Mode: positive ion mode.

spec = Spectrum(Spectrum="F1", Precursor=299.1853, PrecursorCharge="1+", msms=[(95.0492,1000,"C6H7O+"),(95.0855,207,"C7H11+"),(97.0649,258,"C6H9O+"),(113.0962,287,"C7H13O+"),(151.0756,229,"C9H11O2+"),(155.1068,742,"C9H15O2+"),(161.0963,212,"C11H13O+"),(165.0912,248,"C10H13O2+"),(189.0911,201),(189.1275,652,"C13H17O+"),(191.1069,448),(203.1432,188,"C14H19O+ (C2H8O4 lost)"),(221.1175,294,"C13H17O3+ (C3H10O2 lost)"),(231.1382,877,"C15H19O2+ (CH8O3 lost)"),(249.1488,683,"C15H21O3+ (CH6O2 lost)"),(267.1228,204),(281.1543,217),(281.1750,207,"C16H25O4+ (H2O lost)")])
Annotation: The ion is C16H27O5+. tR 987 s.

spec = Spectrum(Spectrum="F2", Precursor=325.1645, PrecursorCharge="1+", msms=[(123.0807,292,"C8H11O+"),(159.1170,321,"C12H15+"),(173.0963,365,"C12H13O+"),(187.1117,442,"C13H15O+"),(191.1068,297,"C12H15O2+"),(205.0861,366,"C12H13O3+"),(205.1223,427,"C13H17O2+"),(215.1069,426,"C14H15O2+"),(219.1384,470,"C14H19O2+"),(229.1227,333,"C15H17O2+ (C2H8O4 lost)"),(233.1175,710,"C14H17O3+ (C3H8O3 lost)"),(247.1330,1000,"C15H19O3+ (C2H6O3 lost)"),(265.1093,336),(265.1439,548,"C15H21O4+ (C2H4O2 lost)"),(275.1282,481,"C16H19O4+ (CH6O2 lost)"),(293.1383,626,"C16H21O5+ (CH4O lost)"),(307.1535,531,"C17H23O5+ (H2O lost)"),(325.1640,555,"C17H25O6+ (precursor)")])
Annotation: C17H25O6+; most likely C17H24O6 as [M+H]+. No structure assigned. tR 987 s.

spec = Spectrum(Spectrum="F3", Precursor=201.1485, PrecursorCharge="1+", msms=[(57.0338,184,"C3H5O+"),(81.0700,276,"C6H9+"),(95.0856,209,"C7H11+"),(101.0599,102,"C5H9O2+"),(109.0649,151,"C7H9O+ (C4H12O2 lost)"),(111.0805,997,"C7H11O+ (C4H10O2 lost)"),(123.0805,140,"C8H11O+ (C3H10O2 lost)"),(123.1169,118,"C9H15+ (C2H6O3 lost)"),(137.0598,139),(137.1327,135,"C10H17+ (CH2O2 + H2O lost)"),(141.0911,259,"C8H13O2+ (C3H8O lost)"),(141.1274,198,"C9H17O+ (C2H4O2 lost)"),(147.1171,84,"C11H15+ (3 H2O lost)"),(151.0755,126),(155.1431,767,"C10H19O+ (CH2O2 lost)"),(169.0861,113),(173.0963,102),(183.1381,1000,"C11H19O2+ (H2O lost)")])
Annotation: C11H21O3+; most likely C11H20O3 as [M+H]+. No structure assigned. tR 987 s.

spec = Spectrum(Spectrum="F4", Precursor=267.1591, PrecursorCharge="1+", msms=[(95.0492,289,"C6H7O+"),(133.1013,291,"C10H13+"),(161.0962,274,"C11H13O+"),(165.0912,458,"C10H13O2+"),(169.0861,395,"C9H13O3+ (C6H10O lost)"),(189.0912,235,"C12H13O2+ (C3H10O2 lost)"),(189.1275,554,"C13H17O+ (C2H6O3 lost)"),(193.0862,319,"C11H13O3+ (C4H10O lost)"),(205.1014,476),(207.1020,472,"C12H15O3+ (C3H8O lost)"),(207.1381,620,"C13H19O2+ (C2H4O2 lost)"),(217.1225,277,"C14H17O2+ (CH6O2 lost)"),(221.1536,336,"C14H21O2+ (CH2O2 lost)"),(235.0967,398),(235.1332,562,"C14H19O3+ (CH4O lost)"),(249.0914,308),(249.1489,521,"C15H21O3+ (H2O lost)"),(267.1591,1000,"C15H23O4+ (precursor)")])
Annotation: The ion is C15H23O4+. tR 988 s.

spec = Spectrum(Spectrum="F5", Precursor=205.1224, PrecursorCharge="1+", msms=[(87.0441,1000,"C4H7O2+"),(105.0336,42,"C7H5O+"),(109.1012,45,"C8H13+ (C5H4O2 lost)"),(110.1046,58),(131.0857,67,"C10H11+ (C3H6O2 lost)"),(145.0649,49,"C10H9O+ (C3H8O lost)"),(145.1013,130,"C11H13+ (C2H4O2 lost)"),(149.0235,134),(156.1101,53),(159.0806,57,"C11H11O+ (C2H6O lost)"),(159.1169,97,"C12H15+ (CH2O2 lost)"),(163.0756,41,"C10H11O2+ (C3H6 lost)"),(163.1117,66,"C11H15O+ (C2H2O lost)"),(177.0910,44,"C11H13O2+ (C2H4 lost)"),(177.1275,57,"C12H17O+ (CO lost)"),(187.0758,40),(187.1118,107,"C13H15O+ (H2O lost)"),(205.1225,550,"C13H17O2+ (precursor)")])
Annotation: The ion is C13H17O2+. tR 988 s.

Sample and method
Listed for the study as a whole: Synechococcus, environmental samples
Mass spectrometer: Q Exactive HF
Preparation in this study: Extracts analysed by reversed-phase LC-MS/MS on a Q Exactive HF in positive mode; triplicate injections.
Method: positive mode LC-MS/MS, Q Exactive HF
Study: DOM Interlab-LCMS 2021 - Lab24
Tags: InterLab Study, DOM
